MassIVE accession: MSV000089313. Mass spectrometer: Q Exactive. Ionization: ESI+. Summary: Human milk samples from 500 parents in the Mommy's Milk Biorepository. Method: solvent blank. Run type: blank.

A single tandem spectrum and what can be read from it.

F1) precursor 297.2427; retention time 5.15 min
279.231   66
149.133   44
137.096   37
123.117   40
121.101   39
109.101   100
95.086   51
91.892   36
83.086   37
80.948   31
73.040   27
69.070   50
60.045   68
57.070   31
The ion is C18H33O3+. Estimated probability 1.00.
Peaks: 279.231 C18H31O2+ (H2O lost); 149.133 C11H17+; 137.096 C9H13O+; 123.117 C9H15+; 121.101 C9H13+; 109.101 C8H13+; 95.086 C7H11+; 83.086 C6H11+; 69.070 C5H9+; 57.070 C4H9+
